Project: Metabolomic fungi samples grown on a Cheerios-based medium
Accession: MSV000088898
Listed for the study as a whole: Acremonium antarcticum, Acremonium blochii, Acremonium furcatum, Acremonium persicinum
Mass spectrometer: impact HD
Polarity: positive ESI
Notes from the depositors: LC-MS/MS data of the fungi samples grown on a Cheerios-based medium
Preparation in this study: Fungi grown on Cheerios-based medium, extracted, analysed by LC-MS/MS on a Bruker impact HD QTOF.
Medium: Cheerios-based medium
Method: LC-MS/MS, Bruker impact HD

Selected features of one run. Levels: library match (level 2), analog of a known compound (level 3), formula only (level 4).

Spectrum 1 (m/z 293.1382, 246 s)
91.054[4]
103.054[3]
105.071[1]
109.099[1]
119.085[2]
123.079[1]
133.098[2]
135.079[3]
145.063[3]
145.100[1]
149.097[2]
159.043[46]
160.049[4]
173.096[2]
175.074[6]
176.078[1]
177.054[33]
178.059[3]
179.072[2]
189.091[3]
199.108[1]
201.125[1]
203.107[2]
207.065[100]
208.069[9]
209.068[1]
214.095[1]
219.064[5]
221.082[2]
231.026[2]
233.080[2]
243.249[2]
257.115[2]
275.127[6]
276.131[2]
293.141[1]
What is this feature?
Likely formula C16H20O5 ([M+H]+, ion C16H21O5+). Likely class: Isocoumarans. (p = 0.95).
Peak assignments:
- 159.043: C10H7O2+ (C6H14O3 lost)
- 175.074: C11H11O2+ (C5H10O3 lost)
- 177.054: C10H9O3+ (C6H12O2 lost)
- 207.065: C11H11O4+ (C5H10O lost)
- 219.064: C12H11O4+ (C4H10O lost)
- 275.127: C16H19O4+ (H2O lost)
Candidates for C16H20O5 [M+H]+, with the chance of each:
- COCC(C)=CCc1c(O)c2c(c(C)c1OC)COC2=O (13%)
- COc1c(C)c2c(c(O)c1CCC(C)C(C)=O)C(=O)OC2 (8%)
- COc1c(C)c2c(c(O)c1CC=C(C)CCO)C(=O)OC2 (in silico) (6%)
- not listed (73%)

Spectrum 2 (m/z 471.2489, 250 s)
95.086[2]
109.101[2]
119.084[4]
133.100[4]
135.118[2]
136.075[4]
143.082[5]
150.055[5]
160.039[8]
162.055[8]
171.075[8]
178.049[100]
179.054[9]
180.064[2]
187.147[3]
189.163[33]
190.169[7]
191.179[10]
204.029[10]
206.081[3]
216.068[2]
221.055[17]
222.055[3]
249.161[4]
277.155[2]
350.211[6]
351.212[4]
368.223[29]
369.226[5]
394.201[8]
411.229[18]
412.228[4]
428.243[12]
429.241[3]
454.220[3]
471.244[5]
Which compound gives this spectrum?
Likely formula C26H34N2O6 ([M+H]+, ion C26H35N2O6+). (p = 0.99).
Peak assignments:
- 119.084: C9H11+
- 136.075: C8H10NO+
- 150.055: C8H8NO2+
- 160.039: C9H6NO2+
- 162.055: C9H8NO2+
- 171.075: C7H11N2O3+
- 178.049: C9H8NO3+
- 189.163: C14H21+
- 191.179: C14H23+
- 204.029: C10H6NO4+
- 221.055: C10H9N2O4+
- 350.211: C23H28NO2+ (C3H7NO4 lost)
- 394.201: C24H28NO4+ (C2H7NO2 lost)
- 428.243: C25H34NO5+ (HNCO lost)
- 471.244: precursor
Candidates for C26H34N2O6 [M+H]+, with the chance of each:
- CC(=O)OC1CCC2(C)C(CCC(C)C23Cc2c(O)cc4c(c2O3)CN(C(N)=O)C4=O)C1(C)C (in silico) (7%)
- CC(=O)OC1CCC23Oc4c(c(O)cc5c4CN(C(N)=O)C5=O)CC2(C)C(C)CCC3C1(C)C (in silico) (4%)
- not listed (89%)

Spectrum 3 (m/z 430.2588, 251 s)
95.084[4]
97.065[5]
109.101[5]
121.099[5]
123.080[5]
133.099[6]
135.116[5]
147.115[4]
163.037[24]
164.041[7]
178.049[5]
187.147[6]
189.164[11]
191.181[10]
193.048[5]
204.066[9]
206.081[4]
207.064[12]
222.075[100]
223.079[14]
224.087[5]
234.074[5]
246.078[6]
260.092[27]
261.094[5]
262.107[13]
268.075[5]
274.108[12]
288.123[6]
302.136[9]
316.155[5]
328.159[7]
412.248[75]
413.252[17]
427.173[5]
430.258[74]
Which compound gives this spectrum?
Tentative: Stachybotramide (C25H35NO5, [M+H]+), CC1CCC2C(C)(C)C(O)CCC2(C)C12Cc1c(O)cc3c(c1O2)CN(CCO)C3=O, or a close isomer.
Peak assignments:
- 109.101: C8H13+
- 135.116: C10H15+
- 178.049: C9H8NO3+
- 189.164: C14H21+
- 222.075: C11H12NO4+
- 234.074: C12H12NO4+ (C13H24O lost)
- 260.092: C14H14NO4+ (C11H22O lost)
- 262.107: C14H16NO4+ (C11H20O lost)
- 288.123: C16H18NO4+ (C9H18O lost)
- 412.248: C25H34NO4+ (H2O lost)
- 430.258: precursor

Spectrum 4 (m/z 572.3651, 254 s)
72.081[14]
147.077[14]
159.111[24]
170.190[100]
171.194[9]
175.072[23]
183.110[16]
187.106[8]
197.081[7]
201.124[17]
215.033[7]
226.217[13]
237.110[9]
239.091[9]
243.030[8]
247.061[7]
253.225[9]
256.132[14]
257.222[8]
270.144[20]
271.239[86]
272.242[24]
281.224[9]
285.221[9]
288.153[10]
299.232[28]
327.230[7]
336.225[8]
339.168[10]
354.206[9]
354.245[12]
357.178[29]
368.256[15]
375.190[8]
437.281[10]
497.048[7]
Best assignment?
Likely formula C27H49N5O8 ([M+H]+, ion C27H50N5O8+). (p = 0.95).
Peak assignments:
- 72.081: C4H10N+
- 170.190: C11H24N+
- 175.072: C6H11N2O4+
- 183.110: C7H13N5O+•
- 187.106: C8H15N2O3+
- 197.081: C11H9N4+
- 215.033: C12H7O4+
- 256.132: C16H18NO2+
- 257.222: C14H29N2O2+
- 270.144: C12H20N3O4+
- 281.224: C21H29+
- 285.221: C20H29O+
- 288.153: C12H22N3O5+
- 299.232: C16H31N2O3+
- 339.168: C17H25NO6+•
- 357.178: C17H27NO7+•
- 368.256: C24H34NO2+

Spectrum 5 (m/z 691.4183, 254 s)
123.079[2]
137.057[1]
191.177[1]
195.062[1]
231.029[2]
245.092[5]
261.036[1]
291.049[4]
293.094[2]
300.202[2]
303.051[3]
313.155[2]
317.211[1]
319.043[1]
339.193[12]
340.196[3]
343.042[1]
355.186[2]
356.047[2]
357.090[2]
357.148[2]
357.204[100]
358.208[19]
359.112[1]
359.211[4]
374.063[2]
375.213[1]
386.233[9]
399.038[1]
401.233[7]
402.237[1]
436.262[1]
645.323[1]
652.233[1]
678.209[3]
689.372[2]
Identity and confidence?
The ion is C40H60NaO8+. (p = 0.97).
Peak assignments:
- 245.092: C16H14NaO+
- 357.204: C22H29O4+

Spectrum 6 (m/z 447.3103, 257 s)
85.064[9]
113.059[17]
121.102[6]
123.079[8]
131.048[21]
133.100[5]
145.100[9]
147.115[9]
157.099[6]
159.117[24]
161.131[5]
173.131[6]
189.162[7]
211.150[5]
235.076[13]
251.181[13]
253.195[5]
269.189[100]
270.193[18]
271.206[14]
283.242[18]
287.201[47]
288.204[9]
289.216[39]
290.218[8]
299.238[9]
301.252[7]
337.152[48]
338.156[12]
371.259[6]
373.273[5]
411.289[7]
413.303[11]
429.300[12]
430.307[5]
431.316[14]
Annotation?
The ion is C27H43O5+. (p = 0.98).
Peak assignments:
- 85.064: C5H9O+
- 113.059: C6H9O2+
- 121.102: C9H13+
- 123.079: C8H11O+
- 131.048: C9H7O+
- 133.100: C10H13+
- 145.100: C11H13+
- 147.115: C11H15+
- 159.117: C12H15+
- 173.131: C13H17+
- 253.195: C19H25+ (C8H18O5 lost)
- 269.189: C19H25O+ (C8H18O4 lost)
- 271.206: C19H27O+ (C8H16O4 lost)
- 283.242: C21H31+ (C6H12O5 lost)
- 287.201: C19H27O2+ (C8H16O3 lost)
- 289.216: C19H29O2+ (C8H14O3 lost)
- 301.252: C21H33O+ (C6H10O4 lost)
- 373.273: C24H37O3+ (C3H6O2 lost)
- 411.289: C27H39O3+ (2 H2O lost)
- 429.300: C27H41O4+ (H2O lost)

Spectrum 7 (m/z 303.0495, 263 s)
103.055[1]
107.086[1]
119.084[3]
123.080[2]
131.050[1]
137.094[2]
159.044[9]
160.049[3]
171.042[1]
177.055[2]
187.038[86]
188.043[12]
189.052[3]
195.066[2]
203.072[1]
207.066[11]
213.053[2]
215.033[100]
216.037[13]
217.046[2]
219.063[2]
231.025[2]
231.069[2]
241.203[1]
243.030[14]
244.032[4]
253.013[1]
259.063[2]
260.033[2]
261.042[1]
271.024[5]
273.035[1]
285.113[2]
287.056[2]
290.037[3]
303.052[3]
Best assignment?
The ion is C15H11O7+. (p = 0.99).
Peak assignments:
- 159.044: C10H7O2+ (C5H4O5 lost)
- 187.038: C11H7O3+ (C4H4O4 lost)
- 215.033: C12H7O4+ (C3H4O3 lost)
- 303.052: precursor

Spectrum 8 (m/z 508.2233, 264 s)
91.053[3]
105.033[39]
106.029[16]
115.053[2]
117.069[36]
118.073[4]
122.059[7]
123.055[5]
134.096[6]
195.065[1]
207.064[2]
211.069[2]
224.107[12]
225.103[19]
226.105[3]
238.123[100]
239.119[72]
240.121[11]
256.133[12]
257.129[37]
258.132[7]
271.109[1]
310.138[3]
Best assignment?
The ion is C31H30N3O4+. Likely class: Carboxylic acids and derivatives. (p = 0.99).
Peak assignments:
- 105.033: C7H5O+
- 106.029: C6H4NO+
- 117.069: C9H9+
- 122.059: C7H8NO+
- 123.055: C6H7N2O+
- 134.096: C9H12N+
- 224.107: C15H14NO+
- 238.123: C16H16NO+
- 256.133: C16H18NO2+

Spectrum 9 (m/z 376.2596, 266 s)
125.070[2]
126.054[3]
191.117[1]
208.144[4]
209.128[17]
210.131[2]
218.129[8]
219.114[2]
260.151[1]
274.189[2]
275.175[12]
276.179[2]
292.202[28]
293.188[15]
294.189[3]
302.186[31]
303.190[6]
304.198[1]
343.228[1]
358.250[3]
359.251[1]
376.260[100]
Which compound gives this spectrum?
The ion is C21H34N3O3+. (p = 0.94).
Peak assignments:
- 125.070: C6H9N2O+
- 126.054: C6H8NO2+
- 208.144: C11H18N3O+ (C10H16O2 lost)
- 209.128: C11H17N2O2+ (C10H17NO lost)
- 218.129: C12H16N3O+ (C9H18O2 lost)
- 274.189: C16H24N3O+ (C5H10O2 lost)
- 275.175: C16H23N2O2+ (C5H11NO lost)
- 292.202: C16H26N3O2+ (C5H8O lost)
- 376.260: precursor

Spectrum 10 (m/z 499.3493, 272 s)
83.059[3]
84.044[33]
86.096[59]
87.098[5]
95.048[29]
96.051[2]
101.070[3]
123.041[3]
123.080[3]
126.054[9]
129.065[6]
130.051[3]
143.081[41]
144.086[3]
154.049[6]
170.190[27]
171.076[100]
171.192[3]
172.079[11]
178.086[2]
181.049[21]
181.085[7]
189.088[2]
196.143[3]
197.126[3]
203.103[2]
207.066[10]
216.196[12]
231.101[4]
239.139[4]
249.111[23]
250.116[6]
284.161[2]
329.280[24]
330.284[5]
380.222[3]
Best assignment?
Likely formula C25H46N4O6 ([M+H]+, ion C25H47N4O6+). (p = 0.93).
Peak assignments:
- 84.044: C4H6NO+
- 86.096: C5H12N+
- 95.048: C6H7O+
- 126.054: C6H8NO2+
- 129.065: C5H9N2O2+
- 143.081: C6H11N2O2+
- 154.049: C7H8NO3+
- 170.190: C11H24N+
- 171.076: C7H11N2O3+
- 181.049: C9H9O4+
- 181.085: C10H13O3+
- 207.066: C12H7N4+
- 216.196: C12H26NO2+
- 239.139: C12H19N2O3+
- 329.280: C18H37N2O3+ (C7H10N2O3 lost)

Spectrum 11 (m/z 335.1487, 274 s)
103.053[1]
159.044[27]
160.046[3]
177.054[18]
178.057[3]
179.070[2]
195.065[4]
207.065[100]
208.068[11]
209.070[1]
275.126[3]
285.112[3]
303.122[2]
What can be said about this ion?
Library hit: COC(=O)CCC(C)=CCc1c(O)c2c(c(C)c1OC)COC2=O; C18H22O6; [M+H]+.
Peak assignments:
- 103.053: C8H7+
- 159.044: C10H7O2+ (C8H16O4 lost)
- 177.054: C10H9O3+ (C8H14O3 lost)
- 179.070: C10H11O3+ (C8H12O3 lost)
- 195.065: C10H11O4+ (C8H12O2 lost)
- 207.065: C11H11O4+ (C7H12O2 lost)
- 275.126: C16H19O4+ (C2H4O2 lost)
- 285.112: C17H17O4+ (CH6O2 lost)
- 303.122: C17H19O5+ (CH4O lost)

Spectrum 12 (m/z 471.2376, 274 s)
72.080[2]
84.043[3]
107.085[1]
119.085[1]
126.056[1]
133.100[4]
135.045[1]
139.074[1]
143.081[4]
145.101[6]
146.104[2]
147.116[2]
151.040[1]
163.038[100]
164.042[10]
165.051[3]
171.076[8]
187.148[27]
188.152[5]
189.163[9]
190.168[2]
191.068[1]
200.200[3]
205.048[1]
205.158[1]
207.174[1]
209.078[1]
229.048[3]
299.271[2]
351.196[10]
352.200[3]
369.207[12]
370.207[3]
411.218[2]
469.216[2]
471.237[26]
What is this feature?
The ion is C27H35O7+. (p = 0.99).
Peak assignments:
- 145.101: C11H13+
- 163.038: C9H7O3+
- 187.148: C14H19+
- 189.163: C14H21+
- 351.196: C23H27O3+ (C4H8O4 lost)
- 471.237: precursor

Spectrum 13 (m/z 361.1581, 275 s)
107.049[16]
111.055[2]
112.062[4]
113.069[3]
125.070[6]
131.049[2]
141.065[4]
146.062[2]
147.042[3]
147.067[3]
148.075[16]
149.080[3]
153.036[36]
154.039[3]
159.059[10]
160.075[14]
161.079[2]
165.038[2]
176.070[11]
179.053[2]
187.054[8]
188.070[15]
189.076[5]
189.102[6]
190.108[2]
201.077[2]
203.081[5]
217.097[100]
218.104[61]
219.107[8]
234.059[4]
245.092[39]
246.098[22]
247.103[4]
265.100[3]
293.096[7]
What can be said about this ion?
Formula C19H24N2O3S, ion [M+H]+. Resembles Fusaperazine E (CSC1C(=O)N(C)C(=Cc2ccc(OCC=C(C)C)cc2)C(=O)N1C) but not peak for peak; possibly an isomer. Belongs to Organic acids and derivatives / Carboxylic acids and derivatives.
Peak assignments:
- 107.049: C7H7O+
- 125.070: C6H9N2O+
- 141.065: C6H9N2O2+
- 148.075: C9H10NO+
- 153.036: C8H9OS+
- 159.059: C6H11N2OS+
- 160.075: C10H10NO+
- 176.070: C10H10NO2+ (C9H15NOS lost)
- 188.070: C11H10NO2+ (C8H15NOS lost)
- 189.102: C11H13N2O+ (C8H12O2S lost)
- 217.097: C12H13N2O2+ (C7H12OS lost)
- 218.104: C12H14N2O2+•
- 245.092: C13H13N2O3+ (C6H12S lost)
- 246.098: C13H14N2O3+•

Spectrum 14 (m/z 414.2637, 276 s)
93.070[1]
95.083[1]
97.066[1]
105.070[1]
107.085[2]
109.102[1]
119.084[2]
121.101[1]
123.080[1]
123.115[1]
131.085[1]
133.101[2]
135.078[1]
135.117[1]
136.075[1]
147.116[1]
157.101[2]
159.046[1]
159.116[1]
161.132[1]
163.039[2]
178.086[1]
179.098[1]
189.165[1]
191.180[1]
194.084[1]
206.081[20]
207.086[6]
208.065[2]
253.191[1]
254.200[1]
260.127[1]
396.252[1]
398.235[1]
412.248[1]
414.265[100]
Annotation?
Likely formula C25H35NO4 ([M+H]+, ion C25H36NO4+). (p = 0.95).
Peak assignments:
- 93.070: C7H9+
- 107.085: C8H11+
- 121.101: C9H13+
- 133.101: C10H13+
- 135.117: C10H15+
- 147.116: C11H15+
- 157.101: C12H13+
- 163.039: C9H7O3+
- 178.086: C10H12NO2+
- 206.081: C11H12NO3+
- 414.265: precursor

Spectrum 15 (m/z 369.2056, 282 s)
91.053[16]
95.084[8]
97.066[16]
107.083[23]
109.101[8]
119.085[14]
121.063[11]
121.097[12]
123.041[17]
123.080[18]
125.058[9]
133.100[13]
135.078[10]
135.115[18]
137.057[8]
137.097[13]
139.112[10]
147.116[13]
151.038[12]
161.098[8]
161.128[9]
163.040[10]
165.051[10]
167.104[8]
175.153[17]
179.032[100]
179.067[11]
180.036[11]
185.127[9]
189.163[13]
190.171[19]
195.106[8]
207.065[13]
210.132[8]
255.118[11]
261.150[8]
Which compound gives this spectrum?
The ion is C23H29O4+. (p = 0.97).
Peak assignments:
- 91.053: C7H7+
- 95.084: C7H11+
- 109.101: C8H13+
- 119.085: C9H11+
- 121.063: C8H9O+
- 123.080: C8H11O+
- 133.100: C10H13+
- 139.112: C9H15O+
- 147.116: C11H15+
- 151.038: C8H7O3+
- 179.032: C9H7O4+ (C14H22 lost)
- 189.163: C14H21+ (C9H8O4 lost)
- 190.171: C14H22+•
- 207.065: C11H11O4+ (C12H18 lost)

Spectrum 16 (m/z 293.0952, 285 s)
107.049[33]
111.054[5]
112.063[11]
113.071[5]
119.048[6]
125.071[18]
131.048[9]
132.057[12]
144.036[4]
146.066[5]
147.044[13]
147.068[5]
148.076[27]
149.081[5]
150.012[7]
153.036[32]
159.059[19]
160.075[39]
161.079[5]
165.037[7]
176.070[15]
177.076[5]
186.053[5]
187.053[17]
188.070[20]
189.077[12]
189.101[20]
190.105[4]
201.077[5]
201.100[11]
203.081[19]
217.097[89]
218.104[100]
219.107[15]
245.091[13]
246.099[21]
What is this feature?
Likely formula C14H16N2O3S ([M+H]+, ion C14H17N2O3S+). Likely class: Carboxylic acids and derivatives. (p = 0.94).
Peak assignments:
- 107.049: C7H7O+ (C7H10N2O2S lost)
- 111.054: C5H7N2O+ (C9H10O2S lost)
- 113.071: C5H9N2O+ (C9H8O2S lost)
- 119.048: C8H7O+ (C6H10N2O2S lost)
- 125.071: C6H9N2O+ (C8H8O2S lost)
- 132.057: C9H8O+•
- 147.044: C9H7O2+ (C5H10N2OS lost)
- 148.076: C9H10NO+ (C5H7NO2S lost)
- 153.036: C8H9OS+ (C6H8N2O2 lost)
- 159.059: C6H11N2OS+ (C8H6O2 lost)
- 160.075: C10H10NO+ (C4H7NO2S lost)
- 165.037: C9H9OS+ (C5H8N2O2 lost)
- 176.070: C10H10NO2+ (C4H7NOS lost)
- 187.053: C7H11N2O2S+ (C7H6O lost)
- 188.070: C11H10NO2+ (C3H7NOS lost)
- 189.101: C11H13N2O+ (C3H4O2S lost)
- 203.081: C11H11N2O2+ (C3H6OS lost)
- 217.097: C12H13N2O2+ (C2H4OS lost)
- 218.104: C12H14N2O2+•
- 245.091: C13H13N2O3+ (CH4S lost)
- 246.099: C13H14N2O3+•
Candidates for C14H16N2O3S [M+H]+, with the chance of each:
- CSC1C(=O)N(C)C(=Cc2ccc(O)cc2)C(=O)N1C (in silico) (15%)
- not listed (85%)

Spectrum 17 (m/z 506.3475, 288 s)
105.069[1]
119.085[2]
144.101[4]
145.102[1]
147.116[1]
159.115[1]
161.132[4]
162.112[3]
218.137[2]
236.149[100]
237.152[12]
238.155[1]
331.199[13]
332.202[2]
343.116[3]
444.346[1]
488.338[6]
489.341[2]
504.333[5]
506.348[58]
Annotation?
Level 3: LDGTS 19:5 | C29H47NO6 | [M+H]+.
Peak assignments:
- 161.132: C12H17+
- 236.149: C10H22NO5+
- 488.338: C29H46NO5+ (H2O lost)
- 506.348: precursor

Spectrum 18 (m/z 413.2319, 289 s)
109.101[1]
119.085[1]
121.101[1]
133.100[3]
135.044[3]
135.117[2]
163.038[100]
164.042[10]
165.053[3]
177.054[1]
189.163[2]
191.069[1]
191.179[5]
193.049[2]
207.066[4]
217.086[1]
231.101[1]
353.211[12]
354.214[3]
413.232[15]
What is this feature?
The ion is C25H33O5+. (p = 0.99).
Peak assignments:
- 163.038: C9H7O3+
- 191.179: C14H23+
- 353.211: C23H29O3+ (C2H4O2 lost)
- 413.232: precursor
